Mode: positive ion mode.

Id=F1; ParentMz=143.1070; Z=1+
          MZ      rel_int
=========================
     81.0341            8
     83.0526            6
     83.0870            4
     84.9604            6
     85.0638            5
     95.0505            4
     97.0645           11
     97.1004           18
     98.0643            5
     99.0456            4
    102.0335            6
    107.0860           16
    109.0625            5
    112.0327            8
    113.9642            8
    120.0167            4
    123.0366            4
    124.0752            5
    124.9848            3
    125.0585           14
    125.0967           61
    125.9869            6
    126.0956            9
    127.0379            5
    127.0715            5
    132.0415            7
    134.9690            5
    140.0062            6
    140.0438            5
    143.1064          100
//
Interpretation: Ion formula C8H15O2+; adduct and structure open. Confidence 1.00. RT = 0.9 min.
Structure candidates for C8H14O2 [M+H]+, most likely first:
CCCC1CCCC(=O)O1: 23%
gamma-Octanolactone, CCCCC1CCC(=O)O1: 15%
6,7-dimethyloxepan-2-one, CC1CCCC(=O)OC1C: 7%
3-Butyldihydrofuran-2(3H)-one, CCCCC1CCOC1=O: 3%
other: 52%
Peak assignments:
81.0341 = C5H5O+ (C3H10O lost)
85.0638 = C5H9O+ (C3H6O lost)
97.0645 = C6H9O+ (C2H6O lost)
97.1004 = C7H13+ (CH2O2 lost)
107.0860 = C8H11+ (2 H2O lost)
125.0967 = C8H13O+ (H2O lost)
143.1064 = precursor

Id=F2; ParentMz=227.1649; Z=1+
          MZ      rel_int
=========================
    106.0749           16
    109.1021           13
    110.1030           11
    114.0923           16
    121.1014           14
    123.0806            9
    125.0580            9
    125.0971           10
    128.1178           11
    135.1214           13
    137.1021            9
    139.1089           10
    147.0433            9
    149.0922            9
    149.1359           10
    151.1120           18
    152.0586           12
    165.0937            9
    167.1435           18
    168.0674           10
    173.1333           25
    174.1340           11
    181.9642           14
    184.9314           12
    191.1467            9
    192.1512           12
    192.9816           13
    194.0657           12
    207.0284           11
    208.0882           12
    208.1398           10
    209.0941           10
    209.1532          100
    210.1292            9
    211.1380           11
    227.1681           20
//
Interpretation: Ion formula C13H23O3+; adduct and structure open. Confidence 0.99. RT = 1.3 min.
Peak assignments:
109.1021 = C8H13+
121.1014 = C9H13+
123.0806 = C8H11O+
125.0971 = C8H13O+
151.1120 = C10H15O+ (C3H8O2 lost)
167.1435 = C11H19O+ (C2H4O2 lost)
173.1333 = C13H17+ (3 H2O lost)
192.1512 = C13H20O+•
209.1532 = C13H21O2+ (H2O lost)

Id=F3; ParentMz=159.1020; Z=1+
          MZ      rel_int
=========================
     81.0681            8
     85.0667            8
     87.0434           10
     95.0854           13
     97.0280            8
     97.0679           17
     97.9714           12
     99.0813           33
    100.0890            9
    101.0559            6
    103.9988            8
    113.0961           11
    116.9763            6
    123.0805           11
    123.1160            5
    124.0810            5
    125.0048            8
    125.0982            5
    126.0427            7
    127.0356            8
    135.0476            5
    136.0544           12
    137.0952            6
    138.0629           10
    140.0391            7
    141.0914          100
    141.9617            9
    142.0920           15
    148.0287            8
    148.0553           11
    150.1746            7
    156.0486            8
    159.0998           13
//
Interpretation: Ion formula C8H15O3+; adduct and structure open. Confidence 0.99. RT = 2.2 min.
Peak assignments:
87.0434 = C4H7O2+ (C4H8O lost)
95.0854 = C7H11+ (CH2O2 + H2O lost)
97.0280 = C5H5O2+ (C3H10O lost)
99.0813 = C6H11O+ (C2H4O2 lost)
113.0961 = C7H13O+ (CH2O2 lost)
123.0805 = C8H11O+ (2 H2O lost)
141.0914 = C8H13O2+ (H2O lost)
159.0998 = precursor

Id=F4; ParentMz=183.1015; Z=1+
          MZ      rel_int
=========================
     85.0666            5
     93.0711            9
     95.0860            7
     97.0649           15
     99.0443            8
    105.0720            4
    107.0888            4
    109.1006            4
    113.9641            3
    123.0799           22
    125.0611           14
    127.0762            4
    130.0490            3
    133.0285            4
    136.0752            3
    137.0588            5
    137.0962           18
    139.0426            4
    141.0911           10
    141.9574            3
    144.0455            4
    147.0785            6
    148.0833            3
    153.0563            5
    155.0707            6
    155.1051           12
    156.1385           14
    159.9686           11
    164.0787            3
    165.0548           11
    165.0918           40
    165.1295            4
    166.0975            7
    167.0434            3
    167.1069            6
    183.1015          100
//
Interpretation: C10H15O3+; most likely C10H14O3 as [M+H]+. No structure assigned. Confidence 0.91. RT = 2.5 min.
Peak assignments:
95.0860 = C7H11+ (C3H4O3 lost)
97.0649 = C6H9O+ (C4H6O2 lost)
99.0443 = C5H7O2+ (C5H8O lost)
109.1006 = C8H13+ (C2H2O3 lost)
123.0799 = C8H11O+ (C2H4O2 lost)
127.0762 = C7H11O2+ (C3H4O lost)
137.0588 = C8H9O2+ (C2H6O lost)
137.0962 = C9H13O+ (CH2O2 lost)
141.0911 = C8H13O2+ (C2H2O lost)
155.0707 = C8H11O3+ (C2H4 lost)
165.0918 = C10H13O2+ (H2O lost)
183.1015 = precursor

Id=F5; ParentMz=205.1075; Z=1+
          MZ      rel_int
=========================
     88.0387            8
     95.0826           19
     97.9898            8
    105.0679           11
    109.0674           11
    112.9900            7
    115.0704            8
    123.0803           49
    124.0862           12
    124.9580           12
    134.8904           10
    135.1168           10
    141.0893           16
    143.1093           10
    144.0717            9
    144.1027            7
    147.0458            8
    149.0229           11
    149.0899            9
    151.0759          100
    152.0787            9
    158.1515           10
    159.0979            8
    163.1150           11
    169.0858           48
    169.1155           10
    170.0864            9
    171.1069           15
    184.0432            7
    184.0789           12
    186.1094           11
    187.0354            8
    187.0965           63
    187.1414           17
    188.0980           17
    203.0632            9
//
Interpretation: Ion formula C9H17O5+; adduct and structure open. Confidence 0.93. RT = 2.6 min.
Peak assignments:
123.0803 = C8H11O+ (CH6O4 lost)
151.0759 = C9H11O2+ (3 H2O lost)
169.0858 = C9H13O3+ (2 H2O lost)
187.0965 = C9H15O4+ (H2O lost)

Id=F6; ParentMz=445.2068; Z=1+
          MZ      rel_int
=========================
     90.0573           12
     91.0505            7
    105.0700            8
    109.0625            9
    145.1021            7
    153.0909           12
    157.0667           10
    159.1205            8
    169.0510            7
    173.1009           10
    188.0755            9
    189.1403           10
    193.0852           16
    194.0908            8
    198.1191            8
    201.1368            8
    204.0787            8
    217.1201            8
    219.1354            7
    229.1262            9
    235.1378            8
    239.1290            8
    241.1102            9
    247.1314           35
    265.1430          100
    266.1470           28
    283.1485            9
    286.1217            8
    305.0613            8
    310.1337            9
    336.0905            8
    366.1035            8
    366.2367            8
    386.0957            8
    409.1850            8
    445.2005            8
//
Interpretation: Ion formula C21H33O10+; adduct and structure open. Confidence 0.93. RT = 2.7 min.
Structure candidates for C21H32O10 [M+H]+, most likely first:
dihydrophaseic acid 4-O-glucoside, CC(C=CC1(O)C2(C)COC1(C)CC(OC1OC(CO)C(O)C(O)C1O)C2)=CC(=O)O: 19%
other: 81%
Peak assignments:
105.0700 = C8H9+
145.1021 = C11H13+
153.0909 = C9H13O2+
193.0852 = C11H13O3+
239.1290 = C13H19O4+
247.1314 = C15H19O3+
265.1430 = C15H21O4+
409.1850 = C21H29O8+ (2 H2O lost)

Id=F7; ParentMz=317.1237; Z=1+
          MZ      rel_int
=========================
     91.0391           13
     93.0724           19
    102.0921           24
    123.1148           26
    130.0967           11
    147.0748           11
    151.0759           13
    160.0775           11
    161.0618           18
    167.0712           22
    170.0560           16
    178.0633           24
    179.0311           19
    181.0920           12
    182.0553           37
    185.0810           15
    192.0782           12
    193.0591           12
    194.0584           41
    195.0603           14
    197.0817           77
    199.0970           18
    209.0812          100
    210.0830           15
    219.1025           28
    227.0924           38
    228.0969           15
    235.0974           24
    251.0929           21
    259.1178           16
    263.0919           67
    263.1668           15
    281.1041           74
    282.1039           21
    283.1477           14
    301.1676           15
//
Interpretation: Ion formula C14H21O8+; adduct and structure open. Possibly formed in the source. Confidence 1.00. RT = 2.8 min.
Peak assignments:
91.0391 = C3H7O3+
151.0759 = C9H11O2+
167.0712 = C9H11O3+
178.0633 = C10H10O3+•
185.0810 = C9H13O4+
192.0782 = C11H12O3+•
194.0584 = C10H10O4+•
197.0817 = C10H13O4+
199.0970 = C10H15O4+
209.0812 = C11H13O4+
219.1025 = C13H15O3+ (CH6O5 lost)
227.0924 = C11H15O5+ (C3H6O3 lost)
235.0974 = C13H15O4+ (CH6O4 lost)
251.0929 = C13H15O5+ (CH6O3 lost)
259.1178 = C12H19O6+ (C2H2O2 lost)
263.0919 = C14H15O5+ (3 H2O lost)

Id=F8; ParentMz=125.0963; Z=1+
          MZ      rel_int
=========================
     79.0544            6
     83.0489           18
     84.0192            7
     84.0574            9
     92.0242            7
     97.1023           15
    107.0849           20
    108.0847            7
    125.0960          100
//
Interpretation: Ion formula C8H13O+; adduct and structure open. Confidence 0.99. RT = 2.9 min.
Peak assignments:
79.0544 = C6H7+ (C2H6O lost)
83.0489 = C5H7O+ (C3H6 lost)
107.0849 = C8H11+ (H2O lost)
125.0960 = precursor

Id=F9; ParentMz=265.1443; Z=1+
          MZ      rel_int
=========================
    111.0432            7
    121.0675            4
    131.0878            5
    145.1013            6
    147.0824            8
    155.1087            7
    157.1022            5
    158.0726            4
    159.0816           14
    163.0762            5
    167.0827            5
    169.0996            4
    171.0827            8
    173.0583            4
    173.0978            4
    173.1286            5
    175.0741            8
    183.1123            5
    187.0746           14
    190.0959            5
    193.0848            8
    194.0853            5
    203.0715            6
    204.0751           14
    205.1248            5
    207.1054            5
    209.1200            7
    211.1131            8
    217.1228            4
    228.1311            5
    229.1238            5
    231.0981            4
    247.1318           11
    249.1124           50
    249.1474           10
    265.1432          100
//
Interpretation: Ion formula C15H21O4+; adduct and structure open. Confidence 0.99. RT = 3.0 min.
Peak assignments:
111.0432 = C6H7O2+
145.1013 = C11H13+
157.1022 = C12H13+
163.0762 = C10H11O2+
187.0746 = C12H11O2+ (C3H10O2 lost)
193.0848 = C11H13O3+ (C4H8O lost)
203.0715 = C12H11O3+ (C3H10O lost)
211.1131 = C15H15O+ (3 H2O lost)
217.1228 = C14H17O2+ (CH4O2 lost)
229.1238 = C15H17O2+ (2 H2O lost)
247.1318 = C15H19O3+ (H2O lost)
249.1124 = C14H17O4+ (CH4 lost)
265.1432 = precursor

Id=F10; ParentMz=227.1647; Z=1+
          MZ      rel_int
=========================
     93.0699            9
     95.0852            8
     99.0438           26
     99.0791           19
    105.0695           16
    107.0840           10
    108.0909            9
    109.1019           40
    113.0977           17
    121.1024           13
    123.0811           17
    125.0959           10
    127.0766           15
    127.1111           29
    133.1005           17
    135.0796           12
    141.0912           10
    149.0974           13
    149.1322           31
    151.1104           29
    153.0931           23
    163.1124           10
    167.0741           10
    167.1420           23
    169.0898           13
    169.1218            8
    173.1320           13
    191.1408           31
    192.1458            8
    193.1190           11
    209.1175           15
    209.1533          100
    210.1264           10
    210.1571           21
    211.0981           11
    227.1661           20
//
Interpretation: C13H23O3+; most likely C13H22O3 as [M+H]+. No structure assigned. Confidence 0.92. RT = 3.1 min.
Peak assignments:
93.0699 = C7H9+
95.0852 = C7H11+
99.0438 = C5H7O2+
105.0695 = C8H9+
109.1019 = C8H13+
123.0811 = C8H11O+
125.0959 = C8H13O+
127.1111 = C8H15O+
133.1005 = C10H13+ (C3H10O3 lost)
141.0912 = C8H13O2+ (C5H10O lost)
149.1322 = C11H17+ (C2H6O3 lost)
163.1124 = C11H15O+ (C2H8O2 lost)
167.1420 = C11H19O+ (C2H4O2 lost)
169.1218 = C10H17O2+ (C3H6O lost)
173.1320 = C13H17+ (3 H2O lost)
209.1533 = C13H21O2+ (H2O lost)
227.1661 = precursor

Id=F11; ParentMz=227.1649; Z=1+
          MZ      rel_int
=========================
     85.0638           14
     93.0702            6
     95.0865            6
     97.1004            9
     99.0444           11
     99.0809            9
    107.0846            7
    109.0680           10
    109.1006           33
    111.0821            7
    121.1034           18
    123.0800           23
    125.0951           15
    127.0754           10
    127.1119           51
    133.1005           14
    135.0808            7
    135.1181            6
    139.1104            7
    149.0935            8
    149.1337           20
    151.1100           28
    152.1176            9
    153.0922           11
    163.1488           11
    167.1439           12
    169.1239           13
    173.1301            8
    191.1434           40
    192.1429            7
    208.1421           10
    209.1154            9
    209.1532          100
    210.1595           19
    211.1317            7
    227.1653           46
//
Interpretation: Ion formula C13H23O3+; adduct and structure open. Confidence 1.00. RT = 3.1 min.
Peak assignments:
85.0638 = C5H9O+
93.0702 = C7H9+
95.0865 = C7H11+
97.1004 = C7H13+
99.0444 = C5H7O2+
99.0809 = C6H11O+
107.0846 = C8H11+
109.1006 = C8H13+
123.0800 = C8H11O+
125.0951 = C8H13O+
127.0754 = C7H11O2+
127.1119 = C8H15O+
133.1005 = C10H13+ (C3H10O3 lost)
163.1488 = C12H19+ (CH2O2 + H2O lost)
167.1439 = C11H19O+ (C2H4O2 lost)
191.1434 = C13H19O+ (2 H2O lost)
209.1532 = C13H21O2+ (H2O lost)
211.1317 = C12H19O3+ (CH4 lost)
227.1653 = precursor

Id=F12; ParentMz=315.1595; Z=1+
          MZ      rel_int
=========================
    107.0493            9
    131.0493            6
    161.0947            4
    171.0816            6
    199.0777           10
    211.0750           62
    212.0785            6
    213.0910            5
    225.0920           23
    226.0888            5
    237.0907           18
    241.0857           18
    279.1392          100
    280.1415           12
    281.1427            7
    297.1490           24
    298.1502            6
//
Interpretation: Ion formula C19H23O4+; adduct and structure open. Confidence 1.00. RT = 3.1 min.
Peak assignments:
107.0493 = C7H7O+
131.0493 = C9H7O+
171.0816 = C12H11O+
211.0750 = C14H11O2+
213.0910 = C14H13O2+
225.0920 = C15H13O2+ (C4H10O2 lost)
237.0907 = C16H13O2+ (C3H10O2 lost)
241.0857 = C15H13O3+ (C4H10O lost)
279.1392 = C19H19O2+ (2 H2O lost)
297.1490 = C19H21O3+ (H2O lost)

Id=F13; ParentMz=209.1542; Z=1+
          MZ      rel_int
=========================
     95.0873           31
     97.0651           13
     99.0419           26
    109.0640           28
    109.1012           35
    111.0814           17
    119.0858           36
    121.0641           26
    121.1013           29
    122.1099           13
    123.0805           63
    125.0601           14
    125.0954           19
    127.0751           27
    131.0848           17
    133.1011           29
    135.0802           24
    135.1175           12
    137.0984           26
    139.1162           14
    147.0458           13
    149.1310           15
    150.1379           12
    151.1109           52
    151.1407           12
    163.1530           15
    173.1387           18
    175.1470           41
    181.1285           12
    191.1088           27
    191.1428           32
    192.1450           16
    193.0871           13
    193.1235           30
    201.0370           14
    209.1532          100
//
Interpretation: Ion formula C13H21O2+; adduct and structure open. Confidence 1.00. RT = 3.3 min.
Peak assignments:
97.0651 = C6H9O+
109.0640 = C7H9O+
109.1012 = C8H13+
111.0814 = C7H11O+ (C6H10O lost)
119.0858 = C9H11+ (C4H10O2 lost)
121.0641 = C8H9O+ (C5H12O lost)
121.1013 = C9H13+ (C4H8O2 lost)
123.0805 = C8H11O+ (C5H10O lost)
125.0601 = C7H9O2+ (C6H12 lost)
125.0954 = C8H13O+ (C5H8O lost)
127.0751 = C7H11O2+ (C6H10 lost)
131.0848 = C10H11+ (C3H10O2 lost)
133.1011 = C10H13+ (C3H8O2 lost)
135.0802 = C9H11O+ (C4H10O lost)
135.1175 = C10H15+ (C3H6O2 lost)
151.1109 = C10H15O+ (C3H6O lost)
191.1428 = C13H19O+ (H2O lost)
193.1235 = C12H17O2+ (CH4 lost)
209.1532 = precursor

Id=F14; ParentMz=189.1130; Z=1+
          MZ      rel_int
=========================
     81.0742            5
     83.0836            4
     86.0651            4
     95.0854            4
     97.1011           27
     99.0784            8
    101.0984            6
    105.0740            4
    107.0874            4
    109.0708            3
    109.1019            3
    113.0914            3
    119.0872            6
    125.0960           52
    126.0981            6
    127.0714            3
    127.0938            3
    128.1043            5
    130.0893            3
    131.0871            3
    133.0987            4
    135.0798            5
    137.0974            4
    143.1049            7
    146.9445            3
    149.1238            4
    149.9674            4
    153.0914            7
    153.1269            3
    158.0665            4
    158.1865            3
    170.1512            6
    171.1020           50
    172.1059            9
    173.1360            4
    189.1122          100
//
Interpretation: Ion formula C9H17O4+; adduct and structure open. Confidence 1.00. RT = 3.3 min.
Structure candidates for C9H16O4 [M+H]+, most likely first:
Azelaic acid, O=C(O)CCCCCCCC(=O)O: 32%
other: 68%
Peak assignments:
95.0854 = C7H11+ (C2H6O4 lost)
97.1011 = C7H13+ (C2H4O4 lost)
109.1019 = C8H13+ (CH4O4 lost)
125.0960 = C8H13O+ (CH2O2 + H2O lost)
135.0798 = C9H11O+ (3 H2O lost)
153.0914 = C9H13O2+ (2 H2O lost)
171.1020 = C9H15O3+ (H2O lost)
189.1122 = precursor

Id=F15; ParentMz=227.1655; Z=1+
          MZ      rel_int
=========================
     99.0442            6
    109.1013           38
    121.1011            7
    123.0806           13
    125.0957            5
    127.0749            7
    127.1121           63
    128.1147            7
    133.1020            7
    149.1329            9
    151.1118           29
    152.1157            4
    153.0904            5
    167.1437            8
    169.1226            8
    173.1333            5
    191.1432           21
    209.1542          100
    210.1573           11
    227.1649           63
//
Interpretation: Ion formula C13H23O3+; adduct and structure open. Confidence 1.00. RT = 3.3 min.
Peak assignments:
99.0442 = C5H7O2+
109.1013 = C8H13+
121.1011 = C9H13+
123.0806 = C8H11O+
125.0957 = C8H13O+
127.0749 = C7H11O2+
127.1121 = C8H15O+
133.1020 = C10H13+ (C3H10O3 lost)
149.1329 = C11H17+ (C2H6O3 lost)
151.1118 = C10H15O+ (C3H8O2 lost)
153.0904 = C9H13O2+ (C4H10O lost)
167.1437 = C11H19O+ (C2H4O2 lost)
169.1226 = C10H17O2+ (C3H6O lost)
173.1333 = C13H17+ (3 H2O lost)
191.1432 = C13H19O+ (2 H2O lost)
209.1542 = C13H21O2+ (H2O lost)
227.1649 = precursor

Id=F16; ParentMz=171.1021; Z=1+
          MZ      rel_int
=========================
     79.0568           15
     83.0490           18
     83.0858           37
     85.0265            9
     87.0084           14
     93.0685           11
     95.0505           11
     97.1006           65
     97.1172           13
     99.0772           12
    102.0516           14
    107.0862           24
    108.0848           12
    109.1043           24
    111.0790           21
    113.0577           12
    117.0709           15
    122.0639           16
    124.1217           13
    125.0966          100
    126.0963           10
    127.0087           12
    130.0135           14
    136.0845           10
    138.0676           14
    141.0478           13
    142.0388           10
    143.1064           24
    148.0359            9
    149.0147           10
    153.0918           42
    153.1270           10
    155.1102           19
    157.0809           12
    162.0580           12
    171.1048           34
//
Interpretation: Ion formula C9H15O3+; adduct and structure open. Confidence 1.00. RT = 3.3 min.
Structure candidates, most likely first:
Azelaic acid, O=C(O)CCCCCCCC(=O)O as [M+H-H2O]+: 6%
3-[(1R)-1-methyl-2-oxocyclopentyl]propanoic acid, CC1(CCC(=O)O)CCCC1=O as [M+H]+: 4%
other: 90%
Peak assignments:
83.0490 = C5H7O+ (C4H8O2 lost)
83.0858 = C6H11+ (C3H4O3 lost)
87.0084 = C3H3O3+ (C6H12 lost)
97.1006 = C7H13+ (C2H2O3 lost)
107.0862 = C8H11+ (CH2O2 + H2O lost)
117.0709 = C9H9+ (3 H2O lost)
125.0966 = C8H13O+ (CH2O2 lost)
138.0676 = C8H10O2+•
143.1064 = C8H15O2+ (CO lost)
153.0918 = C9H13O2+ (H2O lost)

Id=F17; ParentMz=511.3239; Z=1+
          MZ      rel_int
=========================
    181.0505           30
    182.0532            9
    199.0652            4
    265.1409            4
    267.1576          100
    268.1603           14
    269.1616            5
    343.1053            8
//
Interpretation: Ion formula C26H48NaO8+; adduct and structure open. Confidence 0.98. RT = 3.4 min.
Peak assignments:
181.0505 = C9H9O4+
265.1409 = C13H22NaO4+

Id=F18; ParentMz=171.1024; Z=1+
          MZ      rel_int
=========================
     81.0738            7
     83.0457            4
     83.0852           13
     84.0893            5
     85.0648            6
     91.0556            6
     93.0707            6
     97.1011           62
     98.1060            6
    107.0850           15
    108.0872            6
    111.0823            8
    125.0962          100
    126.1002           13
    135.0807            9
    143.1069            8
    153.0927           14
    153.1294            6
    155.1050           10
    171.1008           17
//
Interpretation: Ion formula C9H15O3+; adduct and structure open. Confidence 0.98. RT = 3.5 min.
Structure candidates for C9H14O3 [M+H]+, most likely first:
3-butyl-3-methyloxolane-2,5-dione, CCCCC1(C)CC(=O)OC1=O: 5%
3,3,4,4-tetramethyloxane-2,6-dione, CC1(C)CC(=O)OC(=O)C1(C)C: 5%
3-methyl-3-propyloxane-2,6-dione, CCCC1(C)CCC(=O)OC1=O: 3%
other: 87%
Peak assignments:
83.0852 = C6H11+ (C3H4O3 lost)
85.0648 = C5H9O+ (C4H6O2 lost)
93.0707 = C7H9+ (C2H6O3 lost)
97.1011 = C7H13+ (C2H2O3 lost)
107.0850 = C8H11+ (CH2O2 + H2O lost)
125.0962 = C8H13O+ (CH2O2 lost)
135.0807 = C9H11O+ (2 H2O lost)
143.1069 = C8H15O2+ (CO lost)
171.1008 = precursor

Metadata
Listed for the study as a whole: Homo sapiens, environmental samples
Mass spectrometer: maXis
Preparation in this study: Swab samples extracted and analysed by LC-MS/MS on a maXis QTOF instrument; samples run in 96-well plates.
Material: house wall surface
Title: Amazon skin and environmental samples
